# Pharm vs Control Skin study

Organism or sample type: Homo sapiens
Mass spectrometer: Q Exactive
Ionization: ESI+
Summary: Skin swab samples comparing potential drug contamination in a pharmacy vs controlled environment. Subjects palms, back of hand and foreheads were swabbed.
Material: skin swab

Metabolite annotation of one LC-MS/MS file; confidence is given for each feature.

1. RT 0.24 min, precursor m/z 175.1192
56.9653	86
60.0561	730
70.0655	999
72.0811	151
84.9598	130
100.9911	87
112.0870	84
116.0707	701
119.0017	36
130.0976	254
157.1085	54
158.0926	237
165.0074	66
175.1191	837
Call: [M+H]+ of Arginine (C6H14N4O2); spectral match. N=C(N)NCCCC(N)C(=O)O. (Organic acids and derivatives / Carboxylic acids and derivatives).
Assigned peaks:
- 70.0655 C4H8N+ (loss of C2H7N3O2)
- 72.0811 C4H10N+ (loss of C2H5N3O2)
- 112.0870 C5H10N3+ (loss of CH5NO2)
- 116.0707 C5H10NO2+ (piece *CCCC(N)C(=O)O)
- 130.0976 C5H12N3O+ (loss of CH3NO)
- 157.1085 C6H13N4O+ (loss of H2O)
- 158.0926 C6H12N3O2+ (loss of NH3)
- 175.1191 precursor

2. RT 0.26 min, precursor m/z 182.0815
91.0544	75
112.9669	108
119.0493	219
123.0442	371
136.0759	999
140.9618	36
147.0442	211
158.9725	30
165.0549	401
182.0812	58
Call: C9H11NO3, seen as [M+H]+. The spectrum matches Tyrosine, NC(Cc1ccc(O)cc1)C(=O)O (MSI level 2). Class: Organic acids and derivatives / Carboxylic acids and derivatives.
Assigned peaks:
- 91.0544 C7H7+ (loss of C2H5NO3)
- 119.0493 C8H7O+ (loss of CH5NO2)
- 123.0442 C7H7O2+ (loss of C2H5NO)
- 136.0759 C8H10NO+ (loss of CH2O2)
- 147.0442 C9H7O2+ (loss of H2O + NH3)
- 165.0549 C9H9O3+ (loss of NH3)
- 182.0812 precursor

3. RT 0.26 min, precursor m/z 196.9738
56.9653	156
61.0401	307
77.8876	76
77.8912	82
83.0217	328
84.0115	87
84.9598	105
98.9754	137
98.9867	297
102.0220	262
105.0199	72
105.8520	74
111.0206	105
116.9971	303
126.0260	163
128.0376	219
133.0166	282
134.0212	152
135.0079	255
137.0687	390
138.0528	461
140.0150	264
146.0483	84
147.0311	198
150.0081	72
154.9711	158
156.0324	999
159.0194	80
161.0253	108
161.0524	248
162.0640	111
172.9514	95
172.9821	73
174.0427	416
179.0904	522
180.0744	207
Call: Not annotated.

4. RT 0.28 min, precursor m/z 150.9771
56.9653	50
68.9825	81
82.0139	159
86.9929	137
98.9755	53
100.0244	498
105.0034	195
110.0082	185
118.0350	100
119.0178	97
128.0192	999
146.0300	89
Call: No confident match or formula.

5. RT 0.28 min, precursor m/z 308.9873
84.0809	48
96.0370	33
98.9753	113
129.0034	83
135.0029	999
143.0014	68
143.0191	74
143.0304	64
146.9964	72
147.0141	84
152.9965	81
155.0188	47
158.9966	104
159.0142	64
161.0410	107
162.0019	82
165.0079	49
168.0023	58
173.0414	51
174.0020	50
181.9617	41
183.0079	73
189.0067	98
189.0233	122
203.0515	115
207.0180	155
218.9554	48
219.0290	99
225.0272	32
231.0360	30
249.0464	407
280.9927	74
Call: Unassigned.

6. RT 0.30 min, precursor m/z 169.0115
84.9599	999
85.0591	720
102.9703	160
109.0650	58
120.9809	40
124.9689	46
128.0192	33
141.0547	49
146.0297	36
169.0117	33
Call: Unassigned.

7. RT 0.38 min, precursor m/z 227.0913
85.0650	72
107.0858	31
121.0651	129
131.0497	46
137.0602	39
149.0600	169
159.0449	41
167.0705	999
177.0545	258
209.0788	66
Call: C11H15O5+; most likely C11H14O5 as [M+H]+. No structure assigned. Estimated probability 0.97.
Assigned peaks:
- 85.0650 C5H9O+ (loss of C6H6O4)
- 121.0651 C8H9O+ (loss of C3H6O4)
- 131.0497 C9H7O+ (loss of C2H8O4)
- 149.0600 C9H9O2+ (loss of C2H6O3)
- 159.0449 C10H7O2+ (loss of CH8O3)
- 167.0705 C9H11O3+ (loss of C2H4O2)
- 177.0545 C10H9O3+ (loss of CH6O2)

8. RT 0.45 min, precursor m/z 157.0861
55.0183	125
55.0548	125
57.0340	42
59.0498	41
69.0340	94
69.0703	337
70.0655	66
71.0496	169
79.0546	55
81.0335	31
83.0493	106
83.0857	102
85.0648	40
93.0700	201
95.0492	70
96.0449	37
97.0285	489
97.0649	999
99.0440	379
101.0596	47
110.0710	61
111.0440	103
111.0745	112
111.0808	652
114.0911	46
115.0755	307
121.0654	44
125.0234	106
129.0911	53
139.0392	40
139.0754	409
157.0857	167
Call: C8H13O3+; most likely C8H12O3 as [M+H]+. No structure assigned. Estimated probability 0.88.
Assigned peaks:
- 55.0183 C3H3O+ (loss of C5H10O2)
- 55.0548 C4H7+ (loss of C4H6O3)
- 57.0340 C3H5O+ (loss of C5H8O2)
- 59.0498 C3H7O+ (loss of C5H6O2)
- 69.0340 C4H5O+ (loss of C4H8O2)
- 69.0703 C5H9+ (loss of C3H4O3)
- 71.0496 C4H7O+ (loss of C4H6O2)
- 79.0546 C6H7+ (loss of C2H6O3)
- 83.0493 C5H7O+ (loss of C3H6O2)
- 83.0857 C6H11+ (loss of C2H2O3)
- 85.0648 C5H9O+ (loss of C3H4O2)
- 93.0700 C7H9+ (loss of CH2O2 + H2O)
- 95.0492 C6H7O+ (loss of C2H6O2)
- 97.0285 C5H5O2+ (loss of C3H8O)
- 97.0649 C6H9O+ (loss of C2H4O2)
- 99.0440 C5H7O2+ (loss of C3H6O)
- 101.0596 C5H9O2+ (loss of C3H4O)
- 111.0440 C6H7O2+ (loss of C2H6O)
- 111.0808 C7H11O+ (loss of CH2O2)
- 115.0755 C6H11O2+ (loss of C2H2O)
- 121.0654 C8H9O+ (loss of 2 H2O)
- 129.0911 C7H13O2+ (loss of CO)
- 139.0754 C8H11O2+ (loss of H2O)
- 157.0857 precursor
Structure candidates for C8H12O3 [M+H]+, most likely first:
- 3-(3-oxobutyl)oxolan-2-one, CC(=O)CCC1CCOC1=O (0.14)
- 5-butanoyloxolan-2-one, CCCC(=O)C1CCC(=O)O1 (0.07)
- octane-2,5,6-trione, CCC(=O)C(=O)CCC(C)=O (0.05)
- other (0.74)

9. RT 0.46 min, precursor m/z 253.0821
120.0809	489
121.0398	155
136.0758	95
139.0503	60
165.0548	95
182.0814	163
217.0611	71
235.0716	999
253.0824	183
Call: C11H13N2O5+; most likely C11H12N2O5 as [M+H]+. No structure assigned. Class: Pyridines and derivatives. Estimated probability 0.94.
Assigned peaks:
- 120.0809 C8H10N+ (loss of C3H3NO5)
- 121.0398 C6H5N2O+ (loss of C5H8O4)
- 136.0758 C8H10NO+ (loss of C3H3NO4)
- 139.0503 C6H7N2O2+ (loss of C5H6O3)
- 165.0548 C9H9O3+ (loss of C2H4N2O2)
- 182.0814 C9H12NO3+ (loss of C2HNO2)
- 217.0611 C11H9N2O3+ (loss of 2 H2O)
- 235.0716 C11H11N2O4+ (loss of H2O)
- 253.0824 precursor
Structure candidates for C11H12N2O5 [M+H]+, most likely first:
- O=C(O)CCCC(=O)Nc1ncccc1C(=O)O (in silico) (0.15)
- other (0.85)

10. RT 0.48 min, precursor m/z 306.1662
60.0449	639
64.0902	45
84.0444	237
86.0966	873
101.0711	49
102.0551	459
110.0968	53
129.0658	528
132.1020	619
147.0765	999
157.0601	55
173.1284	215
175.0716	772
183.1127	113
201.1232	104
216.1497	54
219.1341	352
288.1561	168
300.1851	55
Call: C12H24N3O6+; most likely C12H23N3O6 as [M+H]+. No structure assigned. Class: Polypeptides. Estimated probability 1.00.
Assigned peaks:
- 60.0449 C2H6NO+
- 84.0444 C4H6NO+
- 86.0966 C5H12N+
- 101.0711 C4H9N2O+
- 102.0551 C4H8NO2+
- 110.0968 C7H12N+ (loss of C5H12N2O6)
- 129.0658 C5H9N2O2+ (loss of C7H15NO4)
- 132.1020 C6H14NO2+ (loss of C6H10N2O4)
- 147.0765 C5H11N2O3+ (loss of C7H13NO3)
- 157.0601 C6H9N2O3+ (loss of C6H15NO3)
- 173.1284 C8H17N2O2+ (loss of C4H7NO4)
- 175.0716 C6H11N2O4+ (loss of C6H13NO2)
- 183.1127 C9H15N2O2+ (loss of C3H9NO4)
- 201.1232 C9H17N2O3+ (loss of C3H7NO3)
- 219.1341 C9H19N2O4+ (loss of C3H5NO2)
- 288.1561 C12H22N3O5+ (loss of H2O)
Structure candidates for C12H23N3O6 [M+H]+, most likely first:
- Ser-Ser-Leu, CC(C)CC(NC(=O)C(CO)NC(=O)C(N)CO)C(=O)O (0.49)
- Ser-Ser-Ile, CCC(C)C(NC(=O)C(CO)NC(=O)C(N)CO)C(=O)O (0.10)
- other (0.41)

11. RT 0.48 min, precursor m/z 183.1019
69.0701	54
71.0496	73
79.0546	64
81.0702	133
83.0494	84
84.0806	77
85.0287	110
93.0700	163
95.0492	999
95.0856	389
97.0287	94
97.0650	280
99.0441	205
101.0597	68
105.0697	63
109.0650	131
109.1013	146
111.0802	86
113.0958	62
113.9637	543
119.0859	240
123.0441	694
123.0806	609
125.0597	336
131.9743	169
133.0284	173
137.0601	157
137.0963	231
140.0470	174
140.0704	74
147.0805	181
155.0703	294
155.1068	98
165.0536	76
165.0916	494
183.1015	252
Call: Ion formula C10H15O3+; adduct and structure open. Estimated probability 1.00.
Assigned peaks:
- 69.0701 C5H9+ (loss of C5H6O3)
- 71.0496 C4H7O+ (loss of C6H8O2)
- 79.0546 C6H7+ (loss of C4H8O3)
- 81.0702 C6H9+ (loss of C4H6O3)
- 83.0494 C5H7O+ (loss of C5H8O2)
- 85.0287 C4H5O2+ (loss of C6H10O)
- 93.0700 C7H9+ (loss of C3H6O3)
- 95.0492 C6H7O+ (loss of C4H8O2)
- 95.0856 C7H11+ (loss of C3H4O3)
- 97.0287 C5H5O2+ (loss of C5H10O)
- 97.0650 C6H9O+ (loss of C4H6O2)
- 99.0441 C5H7O2+ (loss of C5H8O)
- 101.0597 C5H9O2+ (loss of C5H6O)
- 105.0697 C8H9+ (loss of C2H6O3)
- 109.0650 C7H9O+ (loss of C3H6O2)
- 109.1013 C8H13+ (loss of C2H2O3)
- 111.0802 C7H11O+ (loss of C3H4O2)
- 113.0958 C7H13O+ (loss of C3H2O2)
- 119.0859 C9H11+ (loss of CH2O2 + H2O)
- 123.0441 C7H7O2+ (loss of C3H8O)
- 123.0806 C8H11O+ (loss of C2H4O2)
- 125.0597 C7H9O2+ (loss of C3H6O)
- 137.0601 C8H9O2+ (loss of C2H6O)
- 137.0963 C9H13O+ (loss of CH2O2)
- 140.0470 C7H8O3+•
- 147.0805 C10H11O+ (loss of 2 H2O)
- 155.0703 C8H11O3+ (loss of C2H4)
- 155.1068 C9H15O2+ (loss of CO)
- 165.0916 C10H13O2+ (loss of H2O)
- 183.1015 precursor

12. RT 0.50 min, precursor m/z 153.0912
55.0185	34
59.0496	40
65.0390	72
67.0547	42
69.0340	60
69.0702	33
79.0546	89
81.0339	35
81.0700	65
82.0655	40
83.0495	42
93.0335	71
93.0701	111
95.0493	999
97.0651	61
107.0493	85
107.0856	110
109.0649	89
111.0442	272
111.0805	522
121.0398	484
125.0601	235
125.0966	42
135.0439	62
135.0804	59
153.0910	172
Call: Ion formula C9H13O2+; adduct and structure open. Estimated probability 1.00.
Assigned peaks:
- 65.0390 C5H5+ (loss of C4H8O2)
- 67.0547 C5H7+ (loss of C4H6O2)
- 69.0340 C4H5O+ (loss of C5H8O)
- 79.0546 C6H7+ (loss of C3H6O2)
- 81.0700 C6H9+ (loss of C3H4O2)
- 83.0495 C5H7O+ (loss of C4H6O)
- 93.0335 C6H5O+ (loss of C3H8O)
- 93.0701 C7H9+ (loss of C2H4O2)
- 95.0493 C6H7O+ (loss of C3H6O)
- 97.0651 C6H9O+ (loss of C3H4O)
- 107.0493 C7H7O+ (loss of C2H6O)
- 107.0856 C8H11+ (loss of CH2O2)
- 109.0649 C7H9O+ (loss of C2H4O)
- 111.0442 C6H7O2+ (loss of C3H6)
- 111.0805 C7H11O+ (loss of C2H2O)
- 125.0601 C7H9O2+ (loss of C2H4)
- 125.0966 C8H13O+ (loss of CO)
- 135.0804 C9H11O+ (loss of H2O)
- 153.0910 precursor

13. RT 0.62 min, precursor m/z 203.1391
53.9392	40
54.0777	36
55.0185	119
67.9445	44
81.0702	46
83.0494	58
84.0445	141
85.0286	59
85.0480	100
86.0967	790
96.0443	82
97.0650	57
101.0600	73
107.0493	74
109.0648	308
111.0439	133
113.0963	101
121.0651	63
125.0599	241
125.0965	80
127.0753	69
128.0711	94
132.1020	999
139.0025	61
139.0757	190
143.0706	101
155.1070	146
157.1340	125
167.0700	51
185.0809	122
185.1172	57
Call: C9H19N2O3+; most likely C9H18N2O3 as [M+H]+. No structure assigned. Class: Carboxylic acids and derivatives. Estimated probability 1.00.
Assigned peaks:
- 55.0185 C3H3O+ (loss of C6H16N2O2)
- 81.0702 C6H9+ (loss of C3H10N2O3)
- 83.0494 C5H7O+ (loss of C4H12N2O2)
- 84.0445 C4H6NO+ (loss of C5H13NO2)
- 85.0286 C4H5O2+ (loss of C5H14N2O)
- 86.0967 C5H12N+ (loss of C4H7NO3)
- 96.0443 C5H6NO+ (loss of C4H13NO2)
- 97.0650 C6H9O+ (loss of C3H10N2O2)
- 101.0600 C5H9O2+ (loss of C4H10N2O)
- 107.0493 C7H7O+ (loss of C2H12N2O2)
- 109.0648 C7H9O+ (loss of C2H10N2O2)
- 111.0439 C6H7O2+ (loss of C3H12N2O)
- 113.0963 C7H13O+ (loss of C2H6N2O2)
- 121.0651 C8H9O+ (loss of CH10N2O2)
- 125.0599 C7H9O2+ (loss of C2H10N2O)
- 125.0965 C8H13O+ (loss of CH6N2O2)
- 127.0753 C7H11O2+ (loss of C2H8N2O)
- 128.0711 C6H10NO2+ (loss of C3H9NO)
- 132.1020 C6H14NO2+ (loss of C3H5NO)
- 139.0757 C8H11O2+ (loss of CH8N2O)
- 143.0706 C7H11O3+ (loss of C2H8N2)
- 157.1340 C8H17N2O+ (loss of CH2O2)
Structure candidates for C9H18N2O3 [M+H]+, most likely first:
- Ala-Leu, CC(C)CC(NC(=O)C(C)N)C(=O)O (0.48)
- Ala-Ile, CCC(C)C(NC(=O)C(C)N)C(=O)O (0.08)
- other (0.44)

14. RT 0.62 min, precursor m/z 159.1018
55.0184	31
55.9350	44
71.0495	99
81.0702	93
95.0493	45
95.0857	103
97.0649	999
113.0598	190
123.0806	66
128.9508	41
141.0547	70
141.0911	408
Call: C8H15O3+; most likely C8H14O3 as [M+H]+. No structure assigned. Estimated probability 0.87.
Assigned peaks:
- 71.0495 C4H7O+ (loss of C4H8O2)
- 81.0702 C6H9+ (loss of C2H6O3)
- 95.0493 C6H7O+ (loss of C2H8O2)
- 95.0857 C7H11+ (loss of CH2O2 + H2O)
- 97.0649 C6H9O+ (loss of C2H6O2)
- 113.0598 C6H9O2+ (loss of C2H6O)
- 123.0806 C8H11O+ (loss of 2 H2O)
- 141.0911 C8H13O2+ (loss of H2O)
Structure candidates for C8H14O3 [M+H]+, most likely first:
- 7-keto-n-caprylic acid, CC(=O)CCCCCC(=O)O (0.10)
- 3-(oxan-3-yl)propanoic acid, O=C(O)CCC1CCCOC1 (0.06)
- 2-(2,5-dimethyloxolan-3-yl)acetic acid, CC1CC(CC(=O)O)C(C)O1 (0.04)
- other (0.80)

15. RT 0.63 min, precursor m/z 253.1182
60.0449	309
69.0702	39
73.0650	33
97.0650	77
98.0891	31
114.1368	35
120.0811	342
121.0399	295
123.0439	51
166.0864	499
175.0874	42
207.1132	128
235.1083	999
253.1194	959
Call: C12H17N2O4+; most likely C12H16N2O4 as [M+H]+. No structure assigned. Estimated probability 0.99.
Assigned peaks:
- 60.0449 C2H6NO+ (loss of C10H11NO3)
- 97.0650 C6H9O+ (loss of C6H8N2O3)
- 120.0811 C8H10N+ (loss of C4H7NO4)
- 121.0399 C6H5N2O+ (loss of C6H12O3)
- 166.0864 C9H12NO2+ (loss of C3H5NO2)
- 175.0874 C10H11N2O+ (loss of C2H6O3)
- 207.1132 C11H15N2O2+ (loss of CH2O2)
- 235.1083 C12H15N2O3+ (loss of H2O)
- 253.1194 precursor
Structure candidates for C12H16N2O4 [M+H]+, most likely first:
- Ser-phe, NC(CO)C(=O)NC(Cc1ccccc1)C(=O)O (0.10)
- other (0.90)

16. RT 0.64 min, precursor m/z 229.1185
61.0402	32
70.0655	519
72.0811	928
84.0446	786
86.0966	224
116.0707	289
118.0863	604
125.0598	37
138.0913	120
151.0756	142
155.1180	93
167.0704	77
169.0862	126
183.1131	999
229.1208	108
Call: Ion formula C10H17N2O4+; adduct and structure open. Class: Carboxylic acids and derivatives. Estimated probability 1.00.
Assigned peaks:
- 70.0655 C4H8N+ (loss of C6H9NO4)
- 72.0811 C4H10N+ (loss of C6H7NO4)
- 84.0446 C4H6NO+ (loss of C6H11NO3)
- 86.0966 C5H12N+ (loss of C5H5NO4)
- 116.0707 C5H10NO2+ (loss of C5H7NO2)
- 118.0863 C5H12NO2+ (loss of C5H5NO2)
- 138.0913 C8H12NO+ (loss of C2H5NO3)
- 151.0756 C9H11O2+ (loss of CH6N2O2)
- 155.1180 C8H15N2O+ (loss of C2H2O3)
- 167.0704 C9H11O3+ (loss of CH6N2O)
- 169.0862 C9H13O3+ (loss of CH4N2O)
- 183.1131 C9H15N2O2+ (loss of CH2O2)
- 229.1208 precursor
Structure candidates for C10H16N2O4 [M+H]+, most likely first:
- Pyroglutamylvaline, CC(C)C(NC(=O)C1CCC(=O)N1)C(=O)O (0.29)
- 3-(3,6-dioxo-5-propan-2-ylpiperazin-2-yl)propanoic acid, CC(C)C1NC(=O)C(CCC(=O)O)NC1=O (0.07)
- other (0.64)

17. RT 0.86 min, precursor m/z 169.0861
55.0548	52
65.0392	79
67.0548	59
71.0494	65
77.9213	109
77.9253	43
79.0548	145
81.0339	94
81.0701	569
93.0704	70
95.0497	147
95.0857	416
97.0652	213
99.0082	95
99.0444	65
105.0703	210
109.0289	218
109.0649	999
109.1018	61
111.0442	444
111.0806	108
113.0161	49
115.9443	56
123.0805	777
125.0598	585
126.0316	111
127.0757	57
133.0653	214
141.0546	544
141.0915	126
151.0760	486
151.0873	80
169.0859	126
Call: C9H13O3+; most likely C9H12O3 as [M+H]+. No structure assigned. Estimated probability 0.74.
Assigned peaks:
- 55.0548 C4H7+ (loss of C5H6O3)
- 65.0392 C5H5+ (loss of C4H8O3)
- 67.0548 C5H7+ (loss of C4H6O3)
- 71.0494 C4H7O+ (loss of C5H6O2)
- 79.0548 C6H7+ (loss of C3H6O3)
- 81.0339 C5H5O+ (loss of C4H8O2)
- 81.0701 C6H9+ (loss of C3H4O3)
- 93.0704 C7H9+ (loss of C2H4O3)
- 95.0497 C6H7O+ (loss of C3H6O2)
- 95.0857 C7H11+ (loss of C2H2O3)
- 97.0652 C6H9O+ (loss of C3H4O2)
- 99.0082 C4H3O3+ (loss of C5H10)
- 99.0444 C5H7O2+ (loss of C4H6O)
- 105.0703 C8H9+ (loss of CH2O2 + H2O)
- 109.0289 C6H5O2+ (loss of C3H8O)
- 109.0649 C7H9O+ (loss of C2H4O2)
- 111.0442 C6H7O2+ (loss of C3H6O)
- 111.0806 C7H11O+ (loss of C2H2O2)
- 123.0805 C8H11O+ (loss of CH2O2)
- 125.0598 C7H9O2+ (loss of C2H4O)
- 126.0316 C6H6O3+•
- 127.0757 C7H11O2+ (loss of C2H2O)
- 133.0653 C9H9O+ (loss of 2 H2O)
- 141.0546 C7H9O3+ (loss of C2H4)
- 141.0915 C8H13O2+ (loss of CO)
- 151.0760 C9H11O2+ (loss of H2O)
- 169.0859 precursor
Structure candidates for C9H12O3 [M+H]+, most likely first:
- 3-methyl-2-(3-oxobutyl)-2H-furan-5-one, CC(=O)CCC1OC(=O)C=C1C (0.24)
- CC(=O)CCC1=C(C)COC1=O (in silico) (0.08)
- 3,5-dimethyl-5-(2-oxopropyl)furan-2-one, CC(=O)CC1(C)C=C(C)C(=O)O1 (0.05)
- 2-(3-oxobutyl)cyclopentane-1,3-dione, CC(=O)CCC1C(=O)CCC1=O (0.03)
- other (0.60)

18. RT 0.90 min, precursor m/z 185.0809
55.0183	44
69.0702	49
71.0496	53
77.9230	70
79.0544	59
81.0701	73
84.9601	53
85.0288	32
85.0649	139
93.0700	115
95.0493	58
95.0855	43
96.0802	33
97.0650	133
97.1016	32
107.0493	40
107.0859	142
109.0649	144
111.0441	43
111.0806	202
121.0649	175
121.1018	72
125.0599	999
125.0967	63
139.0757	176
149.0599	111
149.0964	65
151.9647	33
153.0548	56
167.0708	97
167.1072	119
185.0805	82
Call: C9H13O4+; most likely C9H12O4 as [M+H]+. No structure assigned. Estimated probability 0.86.
Assigned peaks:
- 55.0183 C3H3O+ (loss of C6H10O3)
- 69.0702 C5H9+ (loss of C4H4O4)
- 71.0496 C4H7O+ (loss of C5H6O3)
- 79.0544 C6H7+ (loss of C3H6O4)
- 81.0701 C6H9+ (loss of C3H4O4)
- 85.0649 C5H9O+ (loss of C4H4O3)
- 93.0700 C7H9+ (loss of C2H4O4)
- 95.0493 C6H7O+ (loss of C3H6O3)
- 95.0855 C7H11+ (loss of C2H2O4)
- 97.0650 C6H9O+ (loss of C3H4O3)
- 107.0493 C7H7O+ (loss of C2H6O3)
- 107.0859 C8H11+ (loss of CH2O4)
- 109.0649 C7H9O+ (loss of C2H4O3)
- 111.0441 C6H7O2+ (loss of C3H6O2)
- 111.0806 C7H11O+ (loss of C2H2O3)
- 121.0649 C8H9O+ (loss of CH2O2 + H2O)
- 125.0599 C7H9O2+ (loss of C2H4O2)
- 139.0757 C8H11O2+ (loss of CH2O2)
- 149.0599 C9H9O2+ (loss of 2 H2O)
- 153.0548 C8H9O3+ (loss of CH4O)
- 167.0708 C9H11O3+ (loss of H2O)
- 185.0805 precursor
